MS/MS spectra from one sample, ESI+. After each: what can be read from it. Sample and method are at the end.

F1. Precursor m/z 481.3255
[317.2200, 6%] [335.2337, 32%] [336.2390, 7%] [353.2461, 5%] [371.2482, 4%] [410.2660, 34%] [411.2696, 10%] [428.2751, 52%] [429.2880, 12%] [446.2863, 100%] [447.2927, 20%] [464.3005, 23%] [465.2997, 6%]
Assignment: Likely formula C26H41NO6 ([M+NH4]+, ion C26H45N2O6+). Class: Steroids and steroid derivatives. Elutes at 13.0 min.
Assigned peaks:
464.3005 = C26H42NO6+
446.2863 = C26H40NO5+
428.2751 = C26H38NO4+
410.2660 = C26H36NO3+
371.2482 = C19H35N2O5+
353.2461 = C24H33O2+
317.2200 = C19H29N2O2+
Chance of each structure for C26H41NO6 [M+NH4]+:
7-oxo-glycodeoxycholate, CC(CCC(=O)NCC(=O)O)C1CCC2C3C(=O)CC4CC(O)CCC4(C)C3CC(O)C12C: 0.19
none of these: 0.81

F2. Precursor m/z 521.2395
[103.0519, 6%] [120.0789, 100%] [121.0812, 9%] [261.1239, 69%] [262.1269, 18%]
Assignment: The ion is C28H33N4O6+. Elutes at 6.8 min.
Assigned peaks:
120.0789 = C8H10N+
103.0519 = C8H7+

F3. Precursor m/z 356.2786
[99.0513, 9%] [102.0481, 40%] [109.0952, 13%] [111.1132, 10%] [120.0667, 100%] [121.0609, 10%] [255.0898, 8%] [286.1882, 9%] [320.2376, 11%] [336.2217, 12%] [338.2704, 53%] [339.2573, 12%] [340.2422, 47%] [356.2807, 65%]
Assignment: The ion is C20H38NO4+. This ion alone may not settle the call. Elutes at 17.6 min.
Assigned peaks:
356.2807 = precursor
338.2704 = C20H36NO3+
120.0667 = C4H10NO3+

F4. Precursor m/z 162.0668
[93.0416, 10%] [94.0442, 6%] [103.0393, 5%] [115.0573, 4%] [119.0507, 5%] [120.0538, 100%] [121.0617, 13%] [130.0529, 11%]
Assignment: Likely formula C8H7N3O ([M+H]+, ion C8H8N3O+). Elutes at 4.2 min.
Assigned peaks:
120.0538 = C6H6N3+
Chance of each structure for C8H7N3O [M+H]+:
4-Acetylimidazo[4,5-c]pyridine, CC(=O)c1nccc2nc[nH]c12: 0.13
1-(7H-pyrrolo[2,3-d]pyrimidin-2-yl)ethanone, CC(=O)c1ncc2cc[nH]c2n1: 0.06
none of these: 0.81

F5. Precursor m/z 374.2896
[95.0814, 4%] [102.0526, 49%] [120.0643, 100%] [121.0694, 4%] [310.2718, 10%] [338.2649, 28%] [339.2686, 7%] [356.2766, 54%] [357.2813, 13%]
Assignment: The ion is C20H40NO5+. Class: Carboxylic acids and derivatives. Elutes at 17.6 min.
Assigned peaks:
356.2766 = C20H38NO4+
338.2649 = C20H36NO3+
310.2718 = C19H36NO2+
120.0643 = C4H10NO3+
102.0526 = C4H8NO2+

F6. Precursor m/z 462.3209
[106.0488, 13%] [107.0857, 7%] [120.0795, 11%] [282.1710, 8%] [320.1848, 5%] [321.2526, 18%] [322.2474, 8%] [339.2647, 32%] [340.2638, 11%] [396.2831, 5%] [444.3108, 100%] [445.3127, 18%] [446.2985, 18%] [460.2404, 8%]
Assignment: Tentative composition C27H44NO5+. Class: Steroids and steroid derivatives. Elutes at 15.8 min.
Assigned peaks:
444.3108 = C27H42NO4+
340.2638 = C23H34NO+
339.2647 = C24H35O+
321.2526 = C24H33+
320.1848 = C18H26NO4+
282.1710 = C15H24NO4+
120.0795 = C8H10N+
107.0857 = C8H11+
106.0488 = C3H8NO3+

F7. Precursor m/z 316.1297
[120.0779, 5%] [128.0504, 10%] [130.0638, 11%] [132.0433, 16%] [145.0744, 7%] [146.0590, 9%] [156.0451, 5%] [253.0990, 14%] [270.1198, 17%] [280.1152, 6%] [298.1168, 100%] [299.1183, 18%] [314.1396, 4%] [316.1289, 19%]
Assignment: Likely formula C16H17N3O4 ([M+H]+, ion C16H18N3O4+). Elutes at 6.6 min.
Assigned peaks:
316.1289 = precursor
298.1168 = C16H16N3O3+
270.1198 = C15H16N3O2+
253.0990 = C15H13N2O2+
156.0451 = C10H6NO+
146.0590 = C9H8NO+
145.0744 = C9H9N2+
132.0433 = C8H6NO+
130.0638 = C9H8N+
128.0504 = C9H6N+
Chance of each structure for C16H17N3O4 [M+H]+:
Asperochramide D, O=C1NC(CC2(O)C(=O)Nc3ccccc32)C(=O)N2CCCC12: 0.19
O=C1C2CCCN2C(=O)C2(O)CC3(O)c4ccccc4NC3N12 (in silico): 0.03
O=C1C2C(O)C3(O)c4ccccc4NC3N2C(=O)C2CCCN12 (in silico): 0.03
none of these: 0.75

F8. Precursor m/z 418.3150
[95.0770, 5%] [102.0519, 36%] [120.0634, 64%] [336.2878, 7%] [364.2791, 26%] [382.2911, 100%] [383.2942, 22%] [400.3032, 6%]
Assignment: Likely formula C22H43NO6 ([M+H]+, ion C22H44NO6+). Elutes at 14.6 min.
Assigned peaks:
400.3032 = C22H42NO5+
382.2911 = C22H40NO4+
336.2878 = C21H38NO2+
120.0634 = C4H10NO3+
Chance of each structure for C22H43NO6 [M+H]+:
2-(9,10-dihydroxyoctadecanoylamino)-3-hydroxybutanoic acid, CCCCCCCCC(O)C(O)CCCCCCCC(=O)NC(C(=O)O)C(C)O: 0.12
none of these: 0.88

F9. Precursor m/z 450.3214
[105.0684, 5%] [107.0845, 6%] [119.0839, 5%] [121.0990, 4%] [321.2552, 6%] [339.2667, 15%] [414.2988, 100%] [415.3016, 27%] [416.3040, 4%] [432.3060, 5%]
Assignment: The ion is C26H44NO5+. Class: Steroids and steroid derivatives. Elutes at 16.8 min.
Assigned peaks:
432.3060 = C26H42NO4+
414.2988 = C26H40NO3+
339.2667 = C24H35O+
321.2552 = C24H33+
121.0990 = C9H13+
119.0839 = C9H11+
107.0845 = C8H11+
105.0684 = C8H9+

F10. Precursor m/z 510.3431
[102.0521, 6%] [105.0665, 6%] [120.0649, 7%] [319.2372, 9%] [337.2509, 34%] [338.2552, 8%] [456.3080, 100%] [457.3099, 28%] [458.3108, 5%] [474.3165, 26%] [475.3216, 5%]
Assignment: The ion is C28H48NO7+. Elutes at 14.1 min.
Assigned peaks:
474.3165 = C28H44NO5+
456.3080 = C28H42NO4+
120.0649 = C4H10NO3+

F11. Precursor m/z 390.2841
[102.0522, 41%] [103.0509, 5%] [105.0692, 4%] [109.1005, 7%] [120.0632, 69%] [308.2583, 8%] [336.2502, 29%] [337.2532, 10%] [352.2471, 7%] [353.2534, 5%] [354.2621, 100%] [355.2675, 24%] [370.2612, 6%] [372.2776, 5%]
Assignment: Likely formula C20H39NO6 ([M+H]+, ion C20H40NO6+). Elutes at 12.6 min.
Assigned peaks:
354.2621 = C20H36NO4+
336.2502 = C20H34NO3+
308.2583 = C19H34NO2+
120.0632 = C4H10NO3+
109.1005 = C8H13+
105.0692 = C8H9+
Chance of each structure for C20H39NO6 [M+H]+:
CC(O)C(NC(=O)CCCCCCCC(O)CCCCCCCO)C(=O)O (in silico): 0.06
CC(O)C(NC(=O)CCCCCCCCC(O)CCCCCCO)C(=O)O (in silico): 0.04
CCCCCCC(O)C(O)CCCCCCCC(=O)NC(C(=O)O)C(C)O (in silico): 0.04
none of these: 0.86

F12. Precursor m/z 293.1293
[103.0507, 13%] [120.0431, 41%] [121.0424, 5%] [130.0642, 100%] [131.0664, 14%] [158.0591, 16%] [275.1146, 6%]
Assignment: Likely formula C18H16N2O2 ([M+H]+, ion C18H17N2O2+). Elutes at 8.7 min.
Assigned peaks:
275.1146 = C18H15N2O+
158.0591 = C10H8NO+
130.0642 = C9H8N+
120.0431 = C7H6NO+
103.0507 = C3H7N2O2+

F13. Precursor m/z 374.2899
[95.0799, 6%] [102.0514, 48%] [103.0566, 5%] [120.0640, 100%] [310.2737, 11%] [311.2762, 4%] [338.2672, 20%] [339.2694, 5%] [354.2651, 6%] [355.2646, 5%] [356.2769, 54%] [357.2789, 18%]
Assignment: Likely formula C20H39NO5 ([M+H]+, ion C20H40NO5+). Class: Carboxylic acids and derivatives. Elutes at 19.1 min.
Assigned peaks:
356.2769 = C20H38NO4+
338.2672 = C20H36NO3+
310.2737 = C19H36NO2+
120.0640 = C4H10NO3+

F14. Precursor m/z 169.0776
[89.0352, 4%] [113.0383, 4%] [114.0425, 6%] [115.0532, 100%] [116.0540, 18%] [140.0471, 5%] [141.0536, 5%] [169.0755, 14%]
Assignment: Likely formula C11H8N2 ([M+H]+, ion C11H9N2+). Class: Indoles and derivatives. Elutes at 6.4 min.
Assigned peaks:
169.0755 = precursor
140.0471 = C10H6N+
115.0532 = C9H7+
113.0383 = C9H5+
Chance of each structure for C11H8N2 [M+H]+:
Norharman, c1ccc2c(c1)[nH]c1cnccc12: 0.06
Carboline, c1ccc2c(c1)[nH]c1ncccc12: 0.05
none of these: 0.89

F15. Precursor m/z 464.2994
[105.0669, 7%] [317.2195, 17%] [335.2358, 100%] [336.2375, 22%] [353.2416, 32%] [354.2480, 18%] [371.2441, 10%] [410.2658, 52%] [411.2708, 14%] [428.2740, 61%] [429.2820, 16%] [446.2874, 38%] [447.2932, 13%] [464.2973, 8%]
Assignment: Likely formula C26H41NO6 ([M+H]+, ion C26H42NO6+). Class: Steroids and steroid derivatives. Elutes at 13.0 min.
Assigned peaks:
464.2973 = precursor
446.2874 = C26H40NO5+
428.2740 = C26H38NO4+
410.2658 = C26H36NO3+
335.2358 = C24H31O+
Chance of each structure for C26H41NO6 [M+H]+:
7-oxo-glycodeoxycholate, CC(CCC(=O)NCC(=O)O)C1CCC2C3C(=O)CC4CC(O)CCC4(C)C3CC(O)C12C: 0.17
none of these: 0.83

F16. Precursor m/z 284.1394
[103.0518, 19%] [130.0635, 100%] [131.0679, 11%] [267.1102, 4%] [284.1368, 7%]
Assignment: The ion is C16H18N3O2+. Class: Carboxylic acids and derivatives. Elutes at 8.6 min.
Assigned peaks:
284.1368 = precursor
267.1102 = C16H15N2O2+
130.0635 = C9H8N+

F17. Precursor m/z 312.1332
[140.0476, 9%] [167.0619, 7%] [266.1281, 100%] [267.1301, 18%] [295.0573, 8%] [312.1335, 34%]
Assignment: Likely formula C17H17N3O3 ([M+H]+, ion C17H18N3O3+). Elutes at 18.4 min.
Assigned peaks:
312.1335 = precursor
266.1281 = C16H16N3O+
140.0476 = C10H6N+
Chance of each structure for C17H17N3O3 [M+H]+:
CC(C)C(NC(=O)c1cc2c(cn1)[nH]c1ccccc12)C(=O)O: 0.46
none of these: 0.54

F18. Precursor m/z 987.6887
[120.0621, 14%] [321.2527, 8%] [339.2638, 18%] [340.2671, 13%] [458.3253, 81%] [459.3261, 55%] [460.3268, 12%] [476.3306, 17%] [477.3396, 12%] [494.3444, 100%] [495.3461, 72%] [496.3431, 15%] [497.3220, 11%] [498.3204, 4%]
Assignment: The ion is C56H95N2O12+. Elutes at 17.0 min.
Assigned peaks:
458.3253 = C28H44NO4+

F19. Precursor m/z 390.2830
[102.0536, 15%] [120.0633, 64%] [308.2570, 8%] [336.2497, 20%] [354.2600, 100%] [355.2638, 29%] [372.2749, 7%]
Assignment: Likely formula C20H39NO6 ([M+H]+, ion C20H40NO6+). Elutes at 12.2 min.
Assigned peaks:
372.2749 = C20H38NO5+
354.2600 = C20H36NO4+
336.2497 = C20H34NO3+
308.2570 = C19H34NO2+
120.0633 = C4H10NO3+
102.0536 = C4H8NO2+
Chance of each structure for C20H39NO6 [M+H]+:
CC(O)C(NC(=O)CCCCCCCC(O)CCCCCCCO)C(=O)O (in silico): 0.06
CC(O)C(NC(=O)CCCCCCCCC(O)CCCCCCO)C(=O)O (in silico): 0.04
CCCCCCC(O)C(O)CCCCCCCC(=O)NC(C(=O)O)C(C)O (in silico): 0.04
none of these: 0.86

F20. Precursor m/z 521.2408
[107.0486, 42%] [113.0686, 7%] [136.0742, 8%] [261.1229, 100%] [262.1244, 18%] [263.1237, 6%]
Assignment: The ion is C28H33N4O6+. Class: Carboxylic acids and derivatives. Elutes at 5.4 min.
Assigned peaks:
261.1229 = C14H17N2O3+
136.0742 = C8H10NO+
113.0686 = C5H9N2O+
107.0486 = C7H7O+

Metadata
Species: Bacteria (unidentified marine isolate)
Mass spectrometer: micrOTOF-Q II
Insecticidal activity class: C
Material: bacterial culture extract
Medium: A1 liquid medium
Extract: ethyl acetate
Method: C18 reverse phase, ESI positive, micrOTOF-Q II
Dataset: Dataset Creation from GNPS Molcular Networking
